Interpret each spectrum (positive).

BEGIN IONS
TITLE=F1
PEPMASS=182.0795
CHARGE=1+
119.0456 14
122.0569 13
123.0398 12
136.0728 100
147.0416 14
159.9664 8
164.0671 11
165.0526 90 C9H9O3+ (loss of NH3)
166.0577 3
182.0798 86 C9H12NO3+ (precursor)
END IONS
Neutral formula C9H11NO3 ([M+H]+); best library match Tyrosine, SMILES NC(Cc1ccc(O)cc1)C(=O)O. (Organic acids and derivatives / Carboxylic acids and derivatives). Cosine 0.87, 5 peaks. tR 0.4 min.

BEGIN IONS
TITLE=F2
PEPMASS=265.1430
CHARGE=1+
175.0760 22 C11H11O2+ (loss of C4H10O2)
175.1116 11 C12H15O+ (loss of C3H6O3)
183.1120 11
187.1116 22 C13H15O+ (loss of C2H6O3)
193.0848 17 C11H13O3+ (loss of C4H8O)
203.1045 15 C13H15O2+ (loss of C2H6O2)
229.1169 23
247.1308 31 C15H19O3+ (loss of H2O)
248.1371 12
265.1428 100 C15H21O4+ (precursor)
END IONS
The ion is C15H21O4+. tR 2.2 min.

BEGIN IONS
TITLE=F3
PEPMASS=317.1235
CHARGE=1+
149.0571 41
185.0779 16
194.0558 40
197.0791 92 C10H13O4+
209.0799 100 C11H13O4+
210.0826 16
227.0915 56 C11H15O5+ (loss of C3H6O3)
251.0899 19 C13H15O5+ (loss of CH6O3)
263.0904 37 C14H15O5+ (loss of 3 H2O)
281.1013 58 C14H17O6+ (loss of 2 H2O)
END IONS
The ion is C14H21O8+. May be an in-source fragment. tR 2.3 min.

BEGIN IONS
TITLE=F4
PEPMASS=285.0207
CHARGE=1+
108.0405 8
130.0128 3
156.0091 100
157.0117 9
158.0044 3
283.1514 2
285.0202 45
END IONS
Sulfachloropyridazine, Nc1ccc(S(=O)(=O)Nc2ccc(Cl)nn2)cc1; C10H9ClN4O2S, [M+H]+. No standard was run. Class: Benzene and substituted derivatives. tR 2.6 min.
Candidates for C10H9ClN4O2S [M+H]+, with the chance of each: Sulfachloropyridazine, Nc1ccc(S(=O)(=O)Nc2ccc(Cl)nn2)cc1 0.90; Sulfaclozine, Nc1ccc(S(=O)(=O)Nc2cncc(Cl)n2)cc1 0.04; not listed 0.06

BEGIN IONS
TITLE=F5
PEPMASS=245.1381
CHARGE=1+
97.0980 6
107.0824 4
125.0937 15
126.0980 3
135.0763 3
171.0999 14 C9H15O3+ (loss of C3H6O2)
189.1102 33 C9H17O4+ (loss of C3H4O)
227.1278 20 C12H19O4+ (loss of H2O)
228.1295 2
245.1382 100 C12H21O5+ (precursor)
END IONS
The ion is C12H21O5+. tR 2.7 min.

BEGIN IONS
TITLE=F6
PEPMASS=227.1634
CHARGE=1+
109.0972 26
123.0766 13
125.0919 15
127.1082 50
151.1098 30 C10H15O+ (loss of C3H8O2)
167.1418 11 C11H19O+ (loss of C2H4O2)
169.1201 11 C10H17O2+ (loss of C3H6O)
191.1416 22 C13H19O+ (loss of 2 H2O)
209.1522 100 C13H21O2+ (loss of H2O)
227.1632 44 C13H23O3+ (precursor)
END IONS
C13H23O3+; most likely C13H22O3 as [M+H]+. No structure assigned. tR 2.8 min.

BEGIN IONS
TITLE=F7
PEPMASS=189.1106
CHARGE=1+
83.0801 4
97.0969 27
107.0842 5 C8H11+ (loss of CH6O4)
125.0926 41
131.0816 2
143.1029 7
153.0884 6
171.1010 39 C9H15O3+ (loss of H2O)
172.1023 2
189.1112 100 C9H17O4+ (precursor)
END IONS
[M+H]+, C9H16O4, O=C(O)CCCCCCCC(=O)O, Azelaic acid [level 2]. (Lipids and lipid-like molecules > Fatty Acyls). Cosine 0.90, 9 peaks. tR 2.8 min.

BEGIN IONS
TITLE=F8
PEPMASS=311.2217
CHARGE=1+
125.0934 40
127.1090 33
155.1044 54 C9H15O2+
165.1245 33
209.1171 47 C12H17O3+
211.1682 100 C13H23O2+
275.1991 60 C18H27O2+ (loss of 2 H2O)
293.2102 86 C18H29O3+ (loss of H2O)
295.1896 46 C17H27O4+ (loss of CH4)
311.2202 36 C18H31O4+ (precursor)
END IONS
The ion is C18H31O4+. tR 3.2 min.

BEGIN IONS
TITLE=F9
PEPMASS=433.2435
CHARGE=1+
125.0909 10
171.0979 10
189.1108 18 C9H17O4+
227.1274 96 C12H19O4+
228.1302 9
245.1369 68 C12H21O5+
397.2223 30 C21H33O7+ (loss of 2 H2O)
398.2277 7
415.2331 100 C21H35O8+ (loss of H2O)
416.2378 16
END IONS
Ion formula probably C21H37O9+. tR 3.5 min.

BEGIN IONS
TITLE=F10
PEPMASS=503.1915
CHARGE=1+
105.0296 7
149.0577 100 C9H9O2+
150.0607 11
193.0846 18 C11H13O3+
194.0875 2
293.1001 6 C15H17O6+
320.2927 3
337.1281 9 C17H21O7+
501.3303 3
END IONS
C26H31O10+; most likely C26H30O10 as [M+H]+. No structure assigned. Class: Benzene and substituted derivatives. tR 4.2 min.
Candidates for C26H30O10 [M+H]+, with the chance of each: O=C(CCC(=O)OCCOCCOC(=O)c1ccccc1)OCCOCCOC(=O)c1ccccc1 (in silico) 0.22; not listed 0.78

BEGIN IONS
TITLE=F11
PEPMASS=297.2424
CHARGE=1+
141.1239 9
153.1255 6 C10H17O+
169.1566 20 C11H21O+
183.1365 100 C11H19O2+
184.1389 12
251.2361 55 C17H31O+ (loss of CH2O2)
252.2418 8
279.2307 27 C18H31O2+ (loss of H2O)
280.2349 6
297.2409 5 C18H33O3+ (precursor)
END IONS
The ion is C18H33O3+. tR 4.7 min.

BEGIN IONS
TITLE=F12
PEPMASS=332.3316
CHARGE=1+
89.0552 2
91.0501 2
133.0819 1
151.0940 4
240.2681 11 C16H34N+ (loss of C7H8)
241.2708 2
332.3317 100 C23H42N+ (precursor)
END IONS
[M]+ of C23H42N: Benzyl-dimethyl-tetradecylammonium, CCCCCCCCCCCCCC[N+](C)(C)Cc1ccccc1, or an isomer much like it. Class: Benzene and substituted derivatives. tR 5.1 min.
Candidates for C23H42N [M]+, with the chance of each: Benzyl-dimethyl-tetradecylammonium, CCCCCCCCCCCCCC[N+](C)(C)Cc1ccccc1 0.95; not listed 0.05

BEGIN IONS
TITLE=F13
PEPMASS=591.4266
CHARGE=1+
411.3626 100 C29H47O+
412.3658 34
413.3698 5
429.3729 7 C29H49O2+
589.4294 21
591.4267 7 C35H59O7+ (precursor)
END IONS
C35H59O7+; most likely C35H58O7 as [M+H]+. No structure assigned. tR 5.3 min.
Candidates for C35H58O7 [M+H]+, with the chance of each: CCC(CCC(C)C1CCC2C3C(=O)C=C4CC(OC5OC(CO)C(O)C(O)C5O)CCC4(C)C3CCC12C)C(C)C 0.47; not listed 0.53

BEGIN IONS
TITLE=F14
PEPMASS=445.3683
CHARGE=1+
135.0762 5
175.1111 5 C12H15O+
191.1024 8
287.2005 11 C19H27O2+
391.3402 6
409.3473 11 C29H45O+ (loss of 2 H2O)
427.3586 100 C29H47O2+ (loss of H2O)
428.3627 22
443.3382 7
445.3698 31 C29H49O3+ (precursor)
END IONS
Ion formula probably C29H49O3+. tR 5.4 min.

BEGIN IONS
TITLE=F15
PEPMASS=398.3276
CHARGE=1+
140.0680 4
350.3051 3
362.3065 4
380.3167 100 C23H42NO3+ (loss of H2O)
381.3191 19
382.3235 4
396.3777 2
398.3261 42 C23H44NO4+ (precursor)
END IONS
The ion is C23H44NO4+. tR 5.5 min.

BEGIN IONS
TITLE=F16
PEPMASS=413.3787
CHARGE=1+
135.1133 11
159.1134 7
275.2717 27 C20H35+
276.2792 9
283.2375 7
385.3488 18 C27H45O+ (loss of C2H4)
395.3670 81 C29H47+ (loss of H2O)
396.3679 25
411.3090 29
413.3763 100 C29H49O+ (precursor)
END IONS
The ion is C29H49O+. tR 5.7 min.
Candidates for C29H48O [M+H]+, with the chance of each: CC(C)CCCC(C)C1CCC2C3=CC=C4CCC(O)CCC4(C)C(CCC21C)C3 0.11; 4,4-dimethyl-5alpha-cholesta-8,24-dien-3beta-ol, CC(C)=CCCC(C)C1CCC2C3=C(CCC21C)C1(C)CCC(O)C(C)(C)C1CC3 0.05; not listed 0.84

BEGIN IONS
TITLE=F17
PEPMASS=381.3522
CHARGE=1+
81.0647 3
133.0978 6
145.0986 9
147.1136 4
157.0985 3
159.1149 10 C12H15+
161.1305 3 C12H17+
173.1301 4 C13H17+
199.1476 3 C15H19+
381.3520 100 C28H45+ (precursor)
END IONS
The ion is C28H45+. Class: Steroids and steroid derivatives. tR 5.8 min.

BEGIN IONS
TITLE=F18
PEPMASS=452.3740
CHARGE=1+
141.0916 2
155.1024 5
196.1333 4
404.3537 6 C26H46NO2+ (loss of CH4O2)
416.3571 4
417.3559 3
434.3631 100 C27H48NO3+ (loss of H2O)
435.3687 19
436.3718 3
452.3742 39 C27H50NO4+ (precursor)
END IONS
The ion is C27H50NO4+. tR 5.8 min.

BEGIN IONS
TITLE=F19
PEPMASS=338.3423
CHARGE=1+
83.0801 3
97.0965 4
111.1126 3
114.0874 2
128.1038 3
135.1143 3
303.3034 7 C22H39+ (loss of H2O + NH3)
321.3154 17 C22H41O+ (loss of NH3)
322.3185 4
338.3419 100 C22H44NO+ (precursor)
END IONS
C22H44NO+; most likely C22H43NO as [M+H]+. No structure assigned. Class: Fatty Acyls. tR 5.9 min.

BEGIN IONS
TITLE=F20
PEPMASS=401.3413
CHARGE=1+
135.1130 11
149.1301 6
163.1461 5 C12H19+
177.1641 6 C13H21+
273.2552 4 C20H33+
275.2735 26 C20H35+
276.2702 6
383.3309 3 C27H43O+ (loss of H2O)
399.3086 12
401.3418 100 C27H45O2+ (precursor)
END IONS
The ion is C27H45O2+. tR 6.0 min.
Candidates for C27H44O2 [M+H]+, with the chance of each: Calcidiol, C=C1CCC(O)CC1=CC=C1CCCC2(C)C1CCC2C(C)CCCC(C)(C)O 0.10; C=C1CC(O)C(O)CC1=CC=C1CCCC2(C)C1CCC2C(C)CCCC(C)C 0.09; 25-epoxycholesterol, CC(CCC1OC1(C)C)C1CCC2C3CC=C4CC(O)CCC4(C)C3CCC12C 0.08; C=C1CCC(O)CC1=CC=C1CCCC2(C)C1CCC2C(C)CCC(O)C(C)C 0.06; not listed 0.67

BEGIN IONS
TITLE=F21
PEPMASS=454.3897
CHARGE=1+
155.1012 3
196.1334 5 C11H18NO2+
406.3686 3
418.3666 4 C27H48NO2+ (loss of 2 H2O)
436.3792 100 C27H50NO3+ (loss of H2O)
437.3833 28
438.3816 3
454.3904 49 C27H52NO4+ (precursor)
END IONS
The ion is C27H52NO4+. tR 6.1 min.

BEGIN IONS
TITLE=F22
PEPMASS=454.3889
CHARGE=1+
155.1024 2
196.1302 5
264.2752 2
406.3667 4 C26H48NO2+ (loss of CH4O2)
418.3734 5
436.3786 100 C27H50NO3+ (loss of H2O)
437.3842 22
438.3904 5
454.3911 40 C27H52NO4+ (precursor)
END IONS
The ion is C27H52NO4+. tR 6.1 min.

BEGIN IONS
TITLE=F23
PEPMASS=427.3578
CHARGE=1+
147.1139 14
173.0942 29 C12H13O+
209.1526 14 C13H21O2+
269.1900 20 C19H25O+
393.3519 22
409.3449 100 C29H45O+ (loss of H2O)
410.3505 26
411.3613 43
425.3759 18
427.3571 98 C29H47O2+ (precursor)
END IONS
Ion formula probably C29H47O2+. tR 6.2 min.

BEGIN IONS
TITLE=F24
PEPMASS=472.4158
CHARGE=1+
175.1090 6
382.3458 9 C27H44N+ (loss of C4H10O2)
400.3599 38 C27H46NO+ (loss of C4H8O)
411.3658 32
412.3617 11
429.3718 100 C29H49O2+ (loss of C2H5N)
430.3761 42
431.3829 11 C29H51O2+ (loss of C2H3N)
454.4046 10 C31H52NO+ (loss of H2O)
472.4155 87 C31H54NO2+ (precursor)
END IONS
Formula C31H53NO2 ([M+H]+), rings plus double bonds: 6. No structure assigned. tR 6.3 min.

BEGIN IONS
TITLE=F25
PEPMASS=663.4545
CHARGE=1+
117.0877 33
175.1296 29
439.2035 24 C26H32O4P+
495.2660 90 C30H40O4P+
496.2697 34
551.3275 71 C34H48O4P+
552.3346 33
607.3910 84 C38H56O4P+ (loss of C4H8)
608.3925 39
663.4546 100 C42H64O4P+ (precursor)
END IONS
C42H63O4P, [M+H]+: Tris(2,4-di-tert-butylphenyl)phosphate or an isomer (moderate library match). CC(C)(C)c1ccc(OP(=O)(Oc2ccc(C(C)(C)C)cc2C(C)(C)C)Oc2ccc(C(C)(C)C)cc2C(C)(C)C)c(C(C)(C)C)c1. Class: Organic acids and derivatives > Organic phosphoric acids and derivatives. tR 6.4 min.

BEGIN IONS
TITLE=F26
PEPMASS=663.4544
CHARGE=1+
108.0816 15
117.0879 24
175.1316 18
233.1766 12
495.2654 31 C30H40O4P+
551.3277 38 C34H48O4P+
552.3304 18
607.3902 49 C38H56O4P+ (loss of C4H8)
608.3963 20
663.4551 100 C42H64O4P+ (precursor)
END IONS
C42H63O4P, [M+H]+: Tris(2,4-di-tert-butylphenyl)phosphate or an isomer (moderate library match). CC(C)(C)c1ccc(OP(=O)(Oc2ccc(C(C)(C)C)cc2C(C)(C)C)Oc2ccc(C(C)(C)C)cc2C(C)(C)C)c(C(C)(C)C)c1. (Organic acids and derivatives > Organic phosphoric acids and derivatives). tR 6.4 min.

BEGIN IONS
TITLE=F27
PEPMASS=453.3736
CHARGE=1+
123.1128 9
137.1285 25
189.1613 16 C14H21+
191.1753 16
201.1600 9
203.1802 58 C15H23+
204.1813 10
263.1948 12
393.3521 42 C29H45+ (loss of C2H4O2)
453.3723 100 C31H49O2+ (precursor)
END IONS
The ion is C31H49O2+. tR 6.4 min.
Candidates for C31H48O2 [M+H]+, with the chance of each: COC(=O)C12CCC(C)(C)CC1C1=CCC3C4(C)CCC(=C(C)C)C4CCC3(C)C1(C)CC2 0.18; COC(=O)C12CCC(C)(C)CC1C1=CCC3C4(C)CC=CC(C)(C)C4CCC3(C)C1(C)CC2 0.15; COC(=O)C12CCC(C)(C)CC1C1=CCC3C4(C)CCC(C)C(C)=C4CCC3(C)C1(C)CC2 0.09; COC(=O)C12CCC(C)(C)CC1C1=CCC3C4(C)CC=C(C(C)C)C4CCC3(C)C1(C)CC2 0.05; COC(=O)C12CCC(C)(C)CC1C1=CCC3C4(C)CCC(C)=C(C)C4CCC3(C)C1(C)CC2 0.03; not listed 0.50

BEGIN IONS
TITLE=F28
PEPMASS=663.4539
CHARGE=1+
117.0879 17
175.1319 16
439.2051 25 C26H32O4P+
495.2653 68 C30H40O4P+
496.2715 26
551.3295 76 C34H48O4P+
552.3322 30
607.3928 81 C38H56O4P+ (loss of C4H8)
608.3911 35
663.4534 100 C42H64O4P+ (precursor)
END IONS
[M+H]+ of Tris(2,4-di-tert-butylphenyl)phosphate (C42H63O4P); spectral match. CC(C)(C)c1ccc(OP(=O)(Oc2ccc(C(C)(C)C)cc2C(C)(C)C)Oc2ccc(C(C)(C)C)cc2C(C)(C)C)c(C(C)(C)C)c1. Compound class: Organic acids and derivatives / Organic phosphoric acids and derivatives. tR 6.4 min.

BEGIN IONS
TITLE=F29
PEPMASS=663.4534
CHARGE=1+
117.0878 18
175.1321 13
233.1732 10
495.2655 30 C30H40O4P+
496.2688 14
551.3278 33 C34H48O4P+
552.3314 16
607.3911 52 C38H56O4P+ (loss of C4H8)
608.3937 24
663.4549 100 C42H64O4P+ (precursor)
END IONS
Tentative: Tris(2,4-di-tert-butylphenyl)phosphate (C42H63O4P, [M+H]+), CC(C)(C)c1ccc(OP(=O)(Oc2ccc(C(C)(C)C)cc2C(C)(C)C)Oc2ccc(C(C)(C)C)cc2C(C)(C)C)c(C(C)(C)C)c1, or a close isomer. Class: Organic phosphoric acids and derivatives. tR 6.4 min.

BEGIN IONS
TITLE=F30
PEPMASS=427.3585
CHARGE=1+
95.0816 4
173.0938 13 C12H13O+
269.1900 14 C19H25O+
311.2976 6
409.3462 100 C29H45O+ (loss of H2O)
410.3498 28
411.3607 7
425.3382 14
425.3785 11
427.3556 38 C29H47O2+ (precursor)
END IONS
Ion formula probably C29H47O2+. tR 6.5 min.

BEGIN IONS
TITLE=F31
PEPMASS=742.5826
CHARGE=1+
117.0879 28
262.2509 100 C18H32N+
544.5115 43 C36H66NO2+
562.5199 90 C36H68NO3+
563.5186 36 C40H67O+
724.5735 83 C42H78NO8+ (loss of H2O)
725.5847 36
739.5709 56
740.5667 52
742.5844 59 C42H80NO9+ (precursor)
END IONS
C42H80NO9+; most likely C42H79NO9 as [M+H]+. No structure assigned. Class: Sphingolipids. tR 6.5 min.

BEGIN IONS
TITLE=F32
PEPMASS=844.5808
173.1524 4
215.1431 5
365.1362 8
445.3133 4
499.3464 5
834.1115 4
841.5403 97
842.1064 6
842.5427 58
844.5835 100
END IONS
No annotation. tR 6.5 min.

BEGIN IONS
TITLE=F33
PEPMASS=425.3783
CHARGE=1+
149.1293 17
163.1459 20 C12H19+
165.0895 16
180.9890 16
205.1941 18 C15H25+
207.1718 27 C14H23O+
245.2267 17 C18H29+
271.2398 21 C20H31+
407.3665 38 C30H47+ (loss of H2O)
425.3765 100 C30H49O+ (precursor)
END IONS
The ion is C30H49O+. tR 6.5 min.

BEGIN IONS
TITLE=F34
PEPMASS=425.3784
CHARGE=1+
135.1162 21 C10H15+
180.9878 18
189.1588 18
203.1796 31 C15H23+
205.1932 35 C15H25+
207.1735 17 C14H23O+
217.1948 34 C16H25+
407.3695 36 C30H47+ (loss of H2O)
423.3723 22
425.3778 100
END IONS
The ion is C30H49O+. Class: Prenol lipids. tR 6.7 min.

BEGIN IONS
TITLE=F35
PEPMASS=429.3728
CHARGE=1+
165.0894 53 C10H13O2+
177.1111 5
189.1230 5
205.1215 8 C13H17O2+
233.1534 6 C15H21O2+
303.2338 5
311.2956 16 C20H39O2+
411.3593 5 C29H47O+ (loss of H2O)
427.3384 5
429.3736 100 C29H49O2+ (precursor)
END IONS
The ion is C29H49O2+. tR 7.0 min.

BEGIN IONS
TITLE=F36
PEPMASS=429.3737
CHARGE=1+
121.0615 6
163.1091 6
164.0845 4
165.0889 61 C10H13O2+
166.0931 5
177.0885 12 C11H13O2+
191.1048 7 C12H15O2+
205.1281 5
311.2882 7
429.3740 100 C29H49O2+ (precursor)
END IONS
The ion is C29H49O2+. tR 7.0 min.

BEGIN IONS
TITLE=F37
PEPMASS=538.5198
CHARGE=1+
81.0607 8
236.2361 8 C16H30N+
252.2673 8 C17H34N+
264.2680 100 C18H34N+
265.2746 17
282.2813 26
502.5061 14
503.4976 7
520.5098 52 C34H66NO2+ (loss of H2O)
521.5167 23
END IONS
ceramide; Cer 18:1;O2/16:0; C34H67NO3; [M+H]+. tR 7.3 min.

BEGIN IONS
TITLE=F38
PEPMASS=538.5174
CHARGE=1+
252.2662 12 C17H34N+
264.2685 100 C18H34N+
264.2988 12
265.2749 22
282.2799 44 C18H36NO+
299.3035 23
507.8120 11
520.5113 63 C34H66NO2+ (loss of H2O)
521.5140 34
522.4913 12 C33H64NO3+ (loss of CH4)
END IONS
[M+H]+ of Cer 18:1;O2/16:0, C34H67NO3 (rule-based lipid annotation). tR 7.3 min.

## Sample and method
Organism or sample type: Homo sapiens
Mass spectrometer: maXis
Study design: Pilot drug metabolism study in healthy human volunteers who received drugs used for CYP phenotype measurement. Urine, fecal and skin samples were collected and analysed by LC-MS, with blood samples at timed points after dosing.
Sample metadata: clinical group: healthy; material: skin
Study: DrugMetabolism
MassIVE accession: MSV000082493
